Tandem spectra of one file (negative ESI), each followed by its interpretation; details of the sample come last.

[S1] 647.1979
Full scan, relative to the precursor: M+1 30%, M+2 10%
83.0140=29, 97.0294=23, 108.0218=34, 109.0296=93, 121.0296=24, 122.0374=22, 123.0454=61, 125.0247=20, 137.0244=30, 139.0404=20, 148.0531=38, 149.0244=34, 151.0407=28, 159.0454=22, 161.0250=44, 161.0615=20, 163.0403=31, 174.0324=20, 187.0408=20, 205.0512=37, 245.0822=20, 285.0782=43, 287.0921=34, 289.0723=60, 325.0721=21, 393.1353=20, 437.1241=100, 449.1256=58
Likely formula C31H36O15 ([M-H]-, ion C31H35O15-). Estimated probability 0.97. Elutes at 4.5 min. CE 60.
Peak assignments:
m/z 449.1256 C25H21O8-
m/z 437.1241 C24H21O8-
m/z 393.1353 C23H21O6-
m/z 325.0721 C18H13O6-
m/z 289.0723 C15H13O6-
m/z 287.0921 C16H15O5-
m/z 245.0822 C14H13O4-
m/z 205.0512 C11H9O4-
m/z 187.0408 C11H7O3-
m/z 174.0324 C10H6O3-•
m/z 163.0403 C9H7O3-
m/z 161.0615 C10H9O2-
m/z 161.0250 C9H5O3-
m/z 159.0454 C10H7O2-
m/z 151.0407 C8H7O3-
m/z 149.0244 C8H5O3-
m/z 148.0531 C9H8O2-•
m/z 139.0404 C7H7O3-
m/z 137.0244 C7H5O3-
m/z 125.0247 C6H5O3-
m/z 123.0454 C7H7O2-
m/z 122.0374 C7H6O2-•
m/z 121.0296 C7H5O2-
m/z 109.0296 C6H5O2-
m/z 108.0218 C6H4O2-•
m/z 97.0294 C5H5O2-
m/z 83.0140 C4H3O2-

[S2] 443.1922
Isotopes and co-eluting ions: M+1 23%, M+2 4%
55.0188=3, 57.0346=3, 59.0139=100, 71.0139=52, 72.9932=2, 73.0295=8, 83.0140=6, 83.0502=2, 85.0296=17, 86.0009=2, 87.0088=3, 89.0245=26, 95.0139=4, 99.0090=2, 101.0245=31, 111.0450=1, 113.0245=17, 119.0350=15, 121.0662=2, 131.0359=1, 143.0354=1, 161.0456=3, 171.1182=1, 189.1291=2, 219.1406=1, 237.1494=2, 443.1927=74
Ion formula C21H31O10-; adduct and structure open. Estimated probability 1.00. Elutes at 4.4 min. CE 60.
Peak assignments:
m/z 443.1927 precursor
m/z 119.0350 C4H7O4-
m/z 113.0245 C5H5O3-
m/z 101.0245 C4H5O3-
m/z 95.0139 C5H3O2-
m/z 89.0245 C3H5O3-
m/z 85.0296 C4H5O2-
m/z 83.0140 C4H3O2-
m/z 73.0295 C3H5O2-
m/z 71.0139 C3H3O2-
m/z 59.0139 C2H3O2-

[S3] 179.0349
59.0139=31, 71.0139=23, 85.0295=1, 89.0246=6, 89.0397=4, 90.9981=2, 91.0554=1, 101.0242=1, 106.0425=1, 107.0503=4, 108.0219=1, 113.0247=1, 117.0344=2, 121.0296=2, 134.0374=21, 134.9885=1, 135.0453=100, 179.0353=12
Ion formula C9H7O4-; adduct and structure open. Estimated probability 1.00. Elutes at 4.4 min. CE 60.
Peak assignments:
m/z 179.0353 precursor
m/z 135.0453 C8H7O2- (loss of CO2)
m/z 134.0374 C8H6O2-•
m/z 107.0503 C7H7O- (loss of C2O3)
m/z 71.0139 C3H3O2-
m/z 59.0139 C2H3O2-

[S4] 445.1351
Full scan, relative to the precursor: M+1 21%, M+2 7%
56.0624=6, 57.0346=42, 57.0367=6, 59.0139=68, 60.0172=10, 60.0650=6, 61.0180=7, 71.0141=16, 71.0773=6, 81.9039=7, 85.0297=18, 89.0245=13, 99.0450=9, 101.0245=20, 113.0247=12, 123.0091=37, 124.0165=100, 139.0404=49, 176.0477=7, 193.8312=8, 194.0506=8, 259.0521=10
Ion formula C19H25O12-; adduct and structure open. Estimated probability 1.00. Elutes at 4.4 min. CE 60.
Peak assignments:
m/z 139.0404 C7H7O3-
m/z 124.0165 C6H4O3-•
m/z 113.0247 C5H5O3-
m/z 101.0245 C4H5O3-
m/z 99.0450 C5H7O2-
m/z 89.0245 C3H5O3-
m/z 85.0297 C4H5O2-
m/z 71.0141 C3H3O2-
m/z 59.0139 C2H3O2-
m/z 57.0346 C3H5O-

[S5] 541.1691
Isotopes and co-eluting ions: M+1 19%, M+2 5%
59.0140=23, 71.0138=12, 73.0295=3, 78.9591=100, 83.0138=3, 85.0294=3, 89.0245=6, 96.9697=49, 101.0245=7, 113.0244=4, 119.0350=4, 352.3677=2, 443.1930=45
Ion formula probably C21H34O14P-. Estimated probability 0.77. Elutes at 4.4 min. CE 60.
Peak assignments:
m/z 443.1930 C21H31O10- (loss of H3PO4)
m/z 101.0245 C4H5O3-
m/z 96.9697 H2O4P-
m/z 89.0245 C3H5O3-
m/z 78.9591 O3P-
m/z 71.0138 C3H3O2-
m/z 59.0140 C2H3O2-

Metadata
Organism or sample type: Quercus ilex
MS platform: Thermo Q Exactive Orbitrap
Preparation in this study: Freeze-dried leaf powder extracted with cold 80% ethanol, sonicated, dried and reconstituted in 50% methanol; UHPLC BEH C18 with water/methanol 0.1% formic acid gradient, Q Exactive Orbitrap, positive and negative modes.
Treatment: combined stress (P. cinnamomi inoculation plus drought)
Method: negative mode
Material: leaf
Time: day 12
Sample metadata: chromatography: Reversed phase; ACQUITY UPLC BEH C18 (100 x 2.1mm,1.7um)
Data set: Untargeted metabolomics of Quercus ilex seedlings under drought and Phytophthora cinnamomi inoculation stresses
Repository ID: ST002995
